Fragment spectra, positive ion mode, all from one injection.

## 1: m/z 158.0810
**DOMINANT (over 50%)** 70.0653 [C4H8N+ (C3H4O3 lost)] 112.0755 [C6H10NO+ (CH2O2 lost)] 158.0812 [C7H12NO3+ precursor]
**MINOR (5 to 20%)** 55.9348 84.0444 [C4H6NO+ (C3H6O2 lost)] 84.0807 [C5H10N+ (C2H2O3 lost)] 97.0074 106.9918 112.0214 112.1119 113.0291 116.0704 [C5H10NO2+ (C2H2O lost)] 125.0024 130.0859
**TRACE (up to 5%)** 57.0338 86.0965 [C5H12N+ (C2O3 lost)] 98.0963 112.0393 [C5H6NO2+ (C2H6O lost)] 130.0647 140.0703 [C7H10NO2+ (H2O lost)]
ID: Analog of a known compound (CCCC(NC(C)=O)C(=O)O); mass difference -2.0157, -H2. (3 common, 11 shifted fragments) So [M+H]+ of C7H11NO3. The formula is firmer than the structure. Retention time: 0.6 min.

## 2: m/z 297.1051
**DOMINANT (over 50%)** 72.0810 [C4H10N+] 151.0842 [C6H12N2NaO+] 197.0893 [C7H14N2NaO3+] 208.1232 297.1054 [C11H18N2NaO6+ precursor]
**MAJOR (20 to 50%)** 84.0808 [C5H10N+] 152.0679 [C6H11NNaO2+] 207.1205 279.1961
**MINOR (5 to 20%)** 70.0652 [C4H8N+] 73.0843 107.0489 [C7H7O+] 110.0712 112.1120 [C7H14N+] 123.0789 [C6H12NaO+] 130.0861 [C6H12NO2+] 136.0615 152.0563 206.1168 225.1497 239.1141
**TRACE (up to 5%)** 122.0708 163.0861 179.1544 180.0630 251.1383 269.0525 279.0386
ID: The ion is C11H18N2NaO6+. Another ion of the same compound would help confirm this. (p = 0.92). Retention time: 0.4 min.

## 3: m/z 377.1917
**DOMINANT (over 50%)** 311.1590 [C15H23N2O5+ (CH6O3 lost)]
**MAJOR (20 to 50%)** 86.0964 [C5H12N+] 132.1017 [C6H14NO2+] 293.1485 [C15H21N2O4+ (CH8O4 lost)] 341.1703 [C16H25N2O6+ (2 H2O lost)]
**MINOR (5 to 20%)** 58.0655 [C3H8N+] 70.0653 [C4H8N+] 74.0601 [C3H8NO+] 84.0807 [C5H10N+] 97.0283 [C5H5O2+] 98.0598 [C5H8NO+] 110.0599 [C6H8NO+] 116.0704 [C5H10NO2+] 136.0390 [C7H6NO2+] 182.0811 [C9H12NO3+] 184.0602 [C8H10NO4+] 187.1442 [C9H19N2O2+] 200.0917 [C9H14NO4+] 211.1439 [C11H19N2O2+] 215.1390 [C10H19N2O3+] 216.1225 [C10H18NO4+] 233.1486 [C10H21N2O4+] 257.1493 [C12H21N2O4+] 265.1544 [C14H21N2O3+] 295.1661 312.1617 359.1811 [C16H27N2O7+ (H2O lost)] 377.1888 [C16H29N2O8+ precursor]
ID: Ion formula probably C16H29N2O8+. Likely class: Carboxylic acids and derivatives. (p = 0.72). Retention time: 0.5 min.

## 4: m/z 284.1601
**DOMINANT (over 50%)** 238.1546 [C12H20N3O2+ (CH2O2 lost)] 284.1598 [C13H22N3O4+ precursor]
**MAJOR (20 to 50%)** 110.0712 [C5H8N3+]
**MINOR (5 to 20%)** 70.0653 [C4H8N+] 72.0810 [C4H10N+] 84.0808 [C5H10N+] 95.0603 [C5H7N2+] 223.1438 [C12H19N2O2+ (CH3NO2 lost)]
**TRACE (up to 5%)** 55.9214 83.0606 [C4H7N2+] 83.0857 86.0965 98.0598 116.0706 130.0860 141.1028 142.0853 152.0705 156.0764 164.0959 210.1362 219.0203 239.1587 240.1701 267.1354
ID: The ion is C13H22N3O4+. (p = 0.99). Retention time: 0.5 min.

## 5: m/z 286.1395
**DOMINANT (over 50%)** 70.0654 [C4H8N+] 112.0756 [C6H10NO+] 185.0917 [C8H13N2O3+]
**MAJOR (20 to 50%)** 84.0807 [C5H10N+] 116.0704 [C5H10NO2+] 140.0703 [C7H10NO2+] 286.1385 [C12H20N3O5+ precursor]
**MINOR (5 to 20%)** 72.0811 [C4H10N+] 86.0963 [C5H12N+] 98.0600 [C5H8NO+] 100.0754 [C5H10NO+] 110.0712 [C5H8N3+] 129.1023 [C6H13N2O+] 142.0859 [C7H12NO2+] 152.0699 [C8H10NO2+] 154.0858 [C8H12NO2+] 171.1125 [C8H15N2O2+] 171.1485 [C9H19N2O+] 173.0917 [C7H13N2O3+] 187.1075 [C8H15N2O3+ (C4H5NO2 lost)] 229.0278 240.1712 269.1127 [C12H17N2O5+ (NH3 lost)] 269.1502
**TRACE (up to 5%)** 96.0802 [C6H10N+] 102.0549 [C4H8NO2+] 114.0917 [C6H12NO+] 128.0703 [C6H10NO2+]
ID: Ion C12H20N3O5+, likely [M+H]+ of C12H19N3O5; structure open. (p = 0.82). Retention time: 0.4 min.

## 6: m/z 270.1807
**DOMINANT (over 50%)** 110.0712 [C5H8N3+] 270.1807 [C13H24N3O3+ precursor]
**MAJOR (20 to 50%)** 156.0766 [C6H10N3O2+] 224.1755 [C12H22N3O+ (CH2O2 lost)]
**MINOR (5 to 20%)** 95.0603 [C5H7N2+] 112.0868 [C5H10N3+]
**TRACE (up to 5%)** 55.0547 83.0604 [C4H7N2+] 84.0808 111.0745 196.1565 209.1645 225.1594 225.1792 226.1911 [C12H24N3O+ (CO2 lost)]
ID: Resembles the [M+H]+ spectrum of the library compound (CCCCCC(CC)NC(Cc1cnc[nH]1)C(=O)O, m/z 268.2020); the precursor differs by +O -CH2. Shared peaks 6, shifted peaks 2. Formula C13H23N3O3, [M+H]+. Retention time: 0.5 min.

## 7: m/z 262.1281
**DOMINANT (over 50%)** 84.0809 [C5H10N+] 262.1274 [C11H20NO6+ precursor]
**MAJOR (20 to 50%)** 85.0284 [C4H5O2+] 130.0861 [C6H12NO2+] 196.0967 [C10H14NO3+ (CH6O3 lost)] 216.1229 [C10H18NO4+ (CH2O2 lost)] 244.1172 [C11H18NO5+ (H2O lost)]
**MINOR (5 to 20%)** 60.0812 [C3H10N+] 70.0653 [C4H8N+] 72.0810 [C4H10N+] 84.0443 [C4H6NO+] 86.0963 [C5H12N+] 96.0441 [C5H6NO+] 97.0285 [C5H5O2+] 100.0758 [C5H10NO+] 101.0597 [C5H9O2+] 112.0757 [C6H10NO+] 114.0909 [C6H12NO+] 118.0863 [C5H12NO2+] 128.0705 [C6H10NO2+] 129.1018 142.0858 [C7H12NO2+] 147.1123 150.0912 [C9H12NO+] 160.1081 198.1121 [C10H16NO3+ (CH2O2 + H2O lost)] 202.1074 [C9H16NO4+ (C2H4O2 lost)] 226.1064 [C11H16NO4+ (2 H2O lost)]
ID: CAR 4:1;O2, C11H19NO6, [M+H]+; acylcarnitine by its class-specific fragments. The places of the oxygens and of any double bond are not determined. Retention time: 0.4 min.

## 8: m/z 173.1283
**DOMINANT (over 50%)** 114.0912 [C6H12NO+ (C2H5NO lost)]
**MAJOR (20 to 50%)** 128.0704 [C6H10NO2+ (C2H7N lost)] 131.1178 [C6H15N2O+ (C2H2O lost)]
**MINOR (5 to 20%)** 60.0811 [C3H10N+] 70.0653 [C4H8N+] 72.0445 [C3H6NO+] 72.0810 [C4H10N+] 84.0809 [C5H10N+ (C3H7NO2 lost)] 86.0965 [C5H12N+ (C3H5NO2 lost)] 113.1069 [C6H13N2+ (C2H4O2 lost)] 128.0340 173.1266 [C8H17N2O2+ precursor]
**TRACE (up to 5%)** 58.0655 [C3H8N+] 59.0733 60.0447 [C2H6NO+] 69.0700 [C5H9+] 74.0239 [C2H4NO2+ (C6H13N lost)] 82.0651 [C5H8N+ (C3H9NO2 lost)] 102.0553 116.0704 [C5H10NO2+ (C3H7N lost)] 126.0912 [C7H12NO+ (CH5NO lost)] 128.1068 [C7H14NO+ (CH3NO lost)] 130.0863 [C6H12NO2+ (C2H5N lost)] 154.0862 156.1132
ID: Putatively N-(4-acetamidobutyl)acetamide (C8H16N2O2, [M+H]+): CC(=O)NCCCCNC(C)=O. Class: Organic acids and derivatives > Carboxylic acids and derivatives. Retention time: 0.5 min.

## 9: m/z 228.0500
**DOMINANT (over 50%)** 139.0388 [C7H7O3+ (C2H3NO3 lost)] 154.0497 [C7H8NO3+ (C2H2O3 lost)] 228.0499 [C9H10NO6+ precursor]
**MAJOR (20 to 50%)** 70.0654 74.0239 [C2H4NO2+] 84.0446 [C4H6NO+] 116.0704 138.0549 [C7H8NO2+ (C2H2O4 lost)] 182.0447 [C8H8NO4+ (CH2O2 lost)] 200.0549 [C8H10NO5+ (CO lost)]
**MINOR (5 to 20%)** 68.0497 [C4H6N+] 84.0805 86.0964 96.0443 [C5H6NO+] 110.0598 [C6H8NO+] 111.0439 [C6H7O2+] 114.0547 [C5H8NO2+] 124.0393 [C6H6NO2+] 133.0316 142.0503 [C6H8NO3+ (C3H2O3 lost)] 156.0654 [C7H10NO3+ (C2O3 lost)] 168.0287 [C7H6NO4+ (C2H4O2 lost)] 186.0393 [C7H8NO5+ (C2H2O lost)] 212.0919
**TRACE (up to 5%)** 69.0338 [C4H5O+] 126.0550 [C6H8NO2+] 127.0389 [C6H7O3+] 182.0807
ID: The ion is C9H10NO6+. Likely class: Carboxylic acids and derivatives. (p = 0.99). Retention time: 0.5 min.

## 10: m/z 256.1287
**DOMINANT (over 50%)** 155.0813 [C7H11N2O2+]
**MAJOR (20 to 50%)** 114.0549 [C5H8NO2+] 196.0714 [C8H10N3O3+ (C3H8O lost)] 256.1288 [C11H18N3O4+ precursor]
**MINOR (5 to 20%)** 83.0604 [C4H7N2+] 84.0808 [C5H10N+] 97.0759 [C5H9N2+] 110.0712 [C5H8N3+] 126.0219 126.0549 [C6H8NO2+] 127.0500 [C5H7N2O2+] 127.0863 [C6H11N2O+] 210.0874 [C9H12N3O3+ (C2H6O lost)]
**TRACE (up to 5%)** 70.0653 [C4H8N+] 86.0601 [C4H8NO+] 97.0284 [C5H5O2+] 99.0916 108.0444 109.0760 125.0709 130.0862 150.0661 156.0873 164.0822 210.1242 210.1595 240.0860
ID: Ion formula probably C11H18N3O4+. Another ion of the same compound would help confirm this. (p = 0.70). Retention time: 0.4 min.

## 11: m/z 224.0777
**DOMINANT (over 50%)** 178.0721 [C7H8N5O+ (CH2O2 lost)]
**MINOR (5 to 20%)** 206.1171 224.0744
**TRACE (up to 5%)** 84.0809 [C5H10N+] 101.0596 107.0490 123.0915 153.0407 179.0753 207.1204
ID: Ion C8H10N5O3+, likely [M+H]+ of C8H9N5O3; structure open. Likely class: Carboxylic acids and derivatives. (p = 0.94). Retention time: 0.4 min.
Ranked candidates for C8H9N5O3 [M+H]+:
  2-[(6-oxo-1,7-dihydropurin-2-yl)amino]propanoic acid, CC(Nc1nc2nc[nH]c2c(=O)[nH]1)C(=O)O 46%
  other 54%

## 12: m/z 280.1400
**DOMINANT (over 50%)** 84.0809 [C5H10N+] 262.1284 [C11H20NO6+ (H2O lost)]
**MAJOR (20 to 50%)** 130.0858 [C6H12NO2+] 186.0755 [C8H12NO4+ (C3H10O3 lost)] 196.0969 [C10H14NO3+ (CH8O4 lost)] 235.1788 280.1378 [C11H22NO7+ precursor]
**MINOR (5 to 20%)** 70.0653 [C4H8N+] 85.0843 88.0390 [C3H6NO2+] 97.0279 [C5H5O2+] 100.0756 [C5H10NO+] 101.0597 [C5H9O2+] 112.0753 [C6H10NO+] 118.0860 [C5H12NO2+] 120.0807 [C8H10N+] 128.0705 [C6H10NO2+] 133.0318 142.0860 [C7H12NO2+] 150.0911 [C9H12NO+] 151.1227 234.0795 244.1179 [C11H18NO5+ (2 H2O lost)]
**TRACE (up to 5%)** 80.0495 [C5H6N+] 86.0963 [C5H12N+] 96.0441 [C5H6NO+] 136.0754 [C8H10NO+] 225.7689
ID: Ion C11H22NO7+, likely [M+H]+ of C11H21NO7; structure open. (p = 0.90). Retention time: 0.4 min.
Ranked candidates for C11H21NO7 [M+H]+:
  O=C(O)CCCCNCC(=O)C(O)C(O)C(O)CO 8%
  CC(C)C(NC(C=O)C(O)C(O)C(O)CO)C(=O)O 5%
  CC(C)C(NCC(=O)C(O)C(O)C(O)CO)C(=O)O 3%
  other 84%

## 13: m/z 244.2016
**DOMINANT (over 50%)** 100.0756 [C5H10NO+] 114.0912 [C6H12NO+] 244.2013 [C12H26N3O2+ precursor]
**MAJOR (20 to 50%)** 70.0654 [C4H8N+] 84.0808 [C5H10N+]
**MINOR (5 to 20%)** 86.0601 [C4H8NO+] 128.1067 [C7H14NO+] 129.1021 [C6H13N2O+] 130.0860 [C6H12NO2+] 147.1124 [C6H15N2O2+ (C6H11N lost)] 227.1759 [C12H23N2O2+ (NH3 lost)]
**TRACE (up to 5%)** 58.0654 [C3H8N+] 72.0444 [C3H6NO+] 72.0808 [C4H10N+] 84.0441 101.0790 101.1071 115.0941 116.0703 [C5H10NO2+] 128.0706 158.0810 184.0959 226.1909
ID: The ion is C12H26N3O2+. (p = 0.95). Retention time: 0.4 min.

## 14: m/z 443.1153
**DOMINANT (over 50%)** 317.0837 [C11H18NaO9+] 443.1154 [C17H24NaO12+ precursor]
**MINOR (5 to 20%)** 149.0209 [C6H6NaO3+] 185.0423 [C6H10NaO5+]
**TRACE (up to 5%)** 97.0283 212.0666 269.0880 311.0732 [C12H16NaO8+] 318.0879 359.1605
ID: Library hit: Cc1occc(=O)c1OC1OC(COC2OCC(O)(CO)C2O)C(O)C(O)C1O; C17H24O12; [M+Na]+. Regioisomers cannot be ruled out by MS2. Belongs to Organic oxygen compounds / Organooxygen compounds. Retention time: 0.5 min.

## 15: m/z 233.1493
**DOMINANT (over 50%)** 74.0602 [C3H8NO+]
**MAJOR (20 to 50%)** 86.0964 [C5H12N+] 132.1019 [C6H14NO2+] 187.1441 [C9H19N2O2+ (CH2O2 lost)]
**MINOR (5 to 20%)** 56.0498 [C3H6N+] 70.0656 [C4H8N+] 107.0493 [C7H7O+] 215.1389 [C10H19N2O3+ (H2O lost)] 233.1492 [C10H21N2O4+ precursor]
**TRACE (up to 5%)** 58.0655 72.0809 75.0638 80.9851 84.0443 84.0807 [C5H10N+] 85.0284 101.0708 118.0861 135.0439 142.1222 156.8138 169.1332 186.1127 187.0875
ID: The ion is C10H21N2O4+. Likely class: Carboxylic acids and derivatives. (p = 1.00). Retention time: 0.6 min.

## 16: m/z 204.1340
**DOMINANT (over 50%)** 204.1345 [C8H18N3O3+ precursor]
**MAJOR (20 to 50%)** 158.1287 [C7H16N3O+ (CH2O2 lost)]
**MINOR (5 to 20%)** 71.0494 [C4H7O+] 71.0606 [C3H7N2+] 84.0808 [C5H10N+] 134.0810 [C5H12NO3+ (C3H6N2 lost)]
**TRACE (up to 5%)** 57.0452 [C2H5N2+] 70.0654 [C4H8N+] 84.0444 [C4H6NO+] 85.0284 [C4H5O2+] 87.0440 [C4H7O2+] 88.0757 [C4H10NO+] 88.0869 [C3H10N3+] 100.0755 [C5H10NO+] 101.0598 [C5H9O2+] 114.0547 [C5H8NO2+ (C3H10N2O lost)] 116.0704 [C5H10NO2+ (C3H8N2O lost)] 117.0545 [C5H9O3+ (C3H9N3 lost)] 123.0789 126.0548 [C6H8NO2+ (C2H10N2O lost)] 130.0860 [C6H12NO2+ (C2H6N2O lost)] 138.0547 144.0655 [C6H10NO3+ (C2H8N2 lost)] 144.1015 [C7H14NO2+ (CH4N2O lost)] 158.0812 [C7H12NO3+ (CH6N2 lost)] 168.1015 186.1119 187.0080
ID: Ion C8H18N3O3+, likely [M+H]+ of C8H17N3O3; structure open. (p = 0.93). Retention time: 0.4 min.
Ranked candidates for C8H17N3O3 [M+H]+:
  CN=C(NC)NCCCC(O)C(=O)O (in silico) 20%
  other 80%

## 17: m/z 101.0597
**DOMINANT (over 50%)** 55.0547 [C4H7+ (CH2O2 lost)]
**MAJOR (20 to 50%)** 56.0499 59.0495 [C3H7O+ (C2H2O lost)] 101.0596 [C5H9O2+ precursor]
**MINOR (5 to 20%)** 72.0809 83.0492 [C5H7O+ (H2O lost)] 84.0444
**TRACE (up to 5%)** 57.0339 57.0532
ID: Ion C5H9O2+, likely [M+H]+ of C5H8O2; structure open. (p = 0.98). Retention time: 0.3 min.
Ranked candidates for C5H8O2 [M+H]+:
  5-valerolactone, O=C1CCCCO1 25%
  4-pentenoic acid, C=CCCC(=O)O 5%
  Gamma-Valerolactone, CC1CCC(=O)O1 5%
  Glutaraldehyde, O=CCCCC=O 3%
  other 62%

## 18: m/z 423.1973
**DOMINANT (over 50%)** 339.1549 [C16H23N2O6+ (CH8O4 lost)]
**MAJOR (20 to 50%)** 86.0965 [C5H12N+] 164.1069 [C10H14NO+] 387.1765 [C17H27N2O8+ (2 H2O lost)]
**MINOR (5 to 20%)** 70.0653 [C4H8N+] 81.0336 [C5H5O+] 84.0808 [C5H10N+] 85.0283 [C4H5O2+] 130.0862 [C6H12NO2+] 136.0753 [C8H10NO+] 147.1127 [C6H15N2O2+] 212.1279 [C11H18NO3+] 226.0703 [C10H12NO5+] 230.1387 [C11H20NO4+] 261.1435 [C11H21N2O5+] 369.1661 [C17H25N2O7+ (3 H2O lost)] 405.1867 [C17H29N2O9+ (H2O lost)]
**TRACE (up to 5%)** 84.0445 [C4H6NO+] 92.0405 110.0716 111.0442 135.0796 [C9H11O+] 148.0601 168.1000 194.1176 [C11H16NO2+] 284.9001 322.2729 340.1572
ID: Ion C17H31N2O10+, likely [M+H]+ of C17H30N2O10; structure open. Likely class: Carboxylic acids and derivatives. (p = 0.94). Retention time: 0.4 min.
Ranked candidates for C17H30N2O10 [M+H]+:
  N-Fructosyl isoleucylglutamate, CCC(C)C(NCC1(O)OCC(O)C(O)C1O)C(=O)NC(CCC(=O)O)C(=O)O 14%
  CC(C)CC(NCC(=O)C(O)C(O)C(O)CO)C(=O)NC(CCC(=O)O)C(=O)O (in silico) 10%
  other 76%

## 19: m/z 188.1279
**DOMINANT (over 50%)** 88.0757 [C4H10NO+] 101.0596 [C5H9O2+ (C4H9NO lost)] 170.1174 [C9H16NO2+ (H2O lost)] 188.1279 [C9H18NO3+ precursor]
**MAJOR (20 to 50%)** 55.0547 [C4H7+] 100.0756 [C5H10NO+ (C4H8O2 lost)] 152.1069 [C9H14NO+ (2 H2O lost)]
**MINOR (5 to 20%)** 70.0654 [C4H8N+] 72.0810 [C4H10N+] 82.0652 [C5H8N+] 83.0492 [C5H7O+] 84.0808 [C5H10N+] 110.0964 [C7H12N+ (C2H6O3 lost)] 114.0912 [C6H12NO+ (C3H6O2 lost)] 124.1119 [C8H14N+ (CH2O2 + H2O lost)] 126.0912 [C7H12NO+ (C2H6O2 lost)] 128.0705 [C6H10NO2+ (C3H8O lost)] 130.0861 [C6H12NO2+ (C3H6O lost)] 142.0862 [C7H12NO2+ (C2H6O lost)] 170.0633 171.1490
**TRACE (up to 5%)** 59.0495 [C3H7O+] 71.0494 98.0600 124.0756 142.1227 171.1214 184.0125
ID: Ion C9H18NO3+, likely [M+H]+ of C9H17NO3; structure open. (p = 0.84). Retention time: 0.3 min.

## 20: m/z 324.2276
**DOMINANT (over 50%)** 72.0810 [C4H10N+] 236.1279 [C13H18NO3+ (C4H12N2 lost)]
**MAJOR (20 to 50%)** 307.2008 [C17H27N2O3+ (NH3 lost)] 324.2272 [C17H30N3O3+ precursor]
**MINOR (5 to 20%)** 60.0560 84.0808 [C5H10N+] 137.0595 [C8H9O2+] 179.0699 [C10H11O3+] 253.1542 [C13H21N2O3+ (C4H9N lost)]
**TRACE (up to 5%)** 100.0756 112.1119 127.0865 [C6H11N2O+] 237.1311 308.2029
ID: Ion C17H30N3O3+, likely [M+H]+ of C17H29N3O3; structure open. Likely class: Phenols. (p = 0.99). Retention time: 0.4 min.
Ranked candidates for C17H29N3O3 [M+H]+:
  COc1cc(CCC(=O)NCCCNCCCCN)ccc1O (in silico) 19%
  COc1cc(CCC(=O)NCCCCNCCCN)ccc1O (in silico) 3%
  other 78%

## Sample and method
Species: Mus musculus
Acquired on: Q Exactive
Preparation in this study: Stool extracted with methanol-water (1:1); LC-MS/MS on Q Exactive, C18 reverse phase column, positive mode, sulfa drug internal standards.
Extract: methanol-water (1:1)
Sleep: ad libitum
Latitude and longitude as deposited: 42.06 N, 87.67 W
Time: pre sleep deprivation
Material: stool
Method: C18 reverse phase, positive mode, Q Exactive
Treatment: MV
Strain: C57BL/6N
Project: ONR Primary - Stool
Tags: sleep, GNPS, ONR, Stool, Metabolomics
